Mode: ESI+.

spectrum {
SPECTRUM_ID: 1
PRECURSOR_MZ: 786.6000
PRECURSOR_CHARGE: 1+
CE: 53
Mz:60.0810 | intensity:4 | annotation:C3H10N+
Mz:71.0730 | intensity:11
Mz:86.0965 | intensity:22 | annotation:C5H12N+
Mz:98.9843 | intensity:16 | annotation:H4O4P+
Mz:124.9999 | intensity:11 | annotation:C2H6O4P+
Mz:184.0733 | intensity:100 | annotation:C5H15NO4P+
Mz:185.0768 | intensity:4
Mz:786.5994 | intensity:5 | annotation:C44H85NO8P+ (precursor)
}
Lipid: PC 36:2 (C44H84NO8P, [M+H]+). Only the total of carbons and double bonds is known. Observed at 6.2 min.

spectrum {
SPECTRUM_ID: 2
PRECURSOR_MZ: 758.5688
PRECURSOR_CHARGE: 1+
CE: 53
Mz:60.0810 | intensity:5 | annotation:C3H10N+
Mz:71.0731 | intensity:10
Mz:86.0965 | intensity:23 | annotation:C5H12N+
Mz:98.9844 | intensity:15 | annotation:H4O4P+
Mz:124.9999 | intensity:11 | annotation:C2H6O4P+
Mz:184.0734 | intensity:100 | annotation:C5H15NO4P+
Mz:185.0769 | intensity:3
Mz:758.5678 | intensity:4 | annotation:C42H81NO8P+ (precursor)
}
[M+H]+ of PC 34:2, C42H80NO8P (rule-based lipid annotation). Sum composition; the individual chains are not resolved. Observed at 6.2 min.

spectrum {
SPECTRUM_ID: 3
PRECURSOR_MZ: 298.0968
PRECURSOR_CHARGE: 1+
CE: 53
Mz:61.0108 | intensity:11 | annotation:C2H5S+
Mz:75.0264 | intensity:5 | annotation:C3H7S+
Mz:97.0286 | intensity:3 | annotation:C5H5O2+
Mz:119.0353 | intensity:7 | annotation:C5H3N4+
Mz:136.0619 | intensity:100 | annotation:C5H6N5+ protonated adenine
Mz:137.0462 | intensity:4 | annotation:C5H5N4O+
Mz:137.0661 | intensity:5
Mz:145.0318 | intensity:3
Mz:163.0424 | intensity:3
Mz:280.2632 | intensity:2
Mz:298.0966 | intensity:16 | annotation:C11H16N5O3S+ (precursor)
}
C11H15N5O3S, seen as [M+H]+. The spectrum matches 5'-methylthioadenosine, CSCC1OC(n2cnc3c(N)ncnc32)C(O)C1O (MSI level 2). Observed at 6.2 min.

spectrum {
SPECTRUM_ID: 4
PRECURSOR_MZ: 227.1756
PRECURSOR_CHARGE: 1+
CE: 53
Mz:55.0545 | intensity:11 | annotation:C4H7+
Mz:62.9293 | intensity:6
Mz:64.9274 | intensity:7
Mz:70.0653 | intensity:3
Mz:83.0856 | intensity:9 | annotation:C6H11+
Mz:100.1123 | intensity:100 | annotation:C6H14N+
Mz:101.1154 | intensity:6
Mz:114.0915 | intensity:4 | annotation:C6H12NO+
Mz:141.1151 | intensity:4
Mz:149.1323 | intensity:3
Mz:180.8805 | intensity:9
Mz:182.1541 | intensity:3
Mz:199.1810 | intensity:3
Mz:203.8967 | intensity:13
Mz:209.1650 | intensity:19 | annotation:C12H21N2O+ (H2O lost)
Mz:210.1685 | intensity:3
Mz:213.1782 | intensity:11
Mz:227.1753 | intensity:59 | annotation:C12H23N2O2+ (precursor)
}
Ion formula C12H23N2O2+; adduct and structure open. Observed at 6.2 min.

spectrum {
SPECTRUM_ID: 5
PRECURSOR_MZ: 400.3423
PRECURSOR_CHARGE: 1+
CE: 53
Mz:57.0338 | intensity:2
Mz:60.0810 | intensity:10 | annotation:C3H10N+
Mz:82.0652 | intensity:4 | annotation:C5H8N+
Mz:85.0285 | intensity:100 | annotation:C4H5O2+
Mz:86.0319 | intensity:4
Mz:97.0887 | intensity:6
Mz:110.0602 | intensity:4
Mz:145.0858 | intensity:4
Mz:193.1336 | intensity:38
Mz:194.1370 | intensity:4
Mz:291.1706 | intensity:2
Mz:313.1758 | intensity:12
Mz:341.2683 | intensity:4 | annotation:C20H37O4+ (C3H9N lost)
Mz:355.0628 | intensity:3
Mz:365.2071 | intensity:18
Mz:366.2096 | intensity:3
Mz:383.2179 | intensity:4
Mz:400.3418 | intensity:61 | annotation:C23H46NO4+ (precursor)
}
Level 3: CAR 16:0 | C23H45NO4 | [M+H]+. The spectrum gives chain length, not branching or attachment site. Observed at 6.2 min.

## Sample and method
Instrument: Thermo Q Exactive Orbitrap
Study design: Ovarian cancer cell lines OVCAR-5 and CaOV3 and their carboplatin-resistant derivatives were compared by untargeted metabolomics to find features of chemoresistance. Media-only controls, extraction blanks and pooled QCs were also run.
Run type: pooled QC
Method: MS/MS positive mode
Sample: material: Cultured cells; chromatography: HILIC; SeQuant ZIC-pHILIC (150 x 4.2 mm, 5 um)
Study: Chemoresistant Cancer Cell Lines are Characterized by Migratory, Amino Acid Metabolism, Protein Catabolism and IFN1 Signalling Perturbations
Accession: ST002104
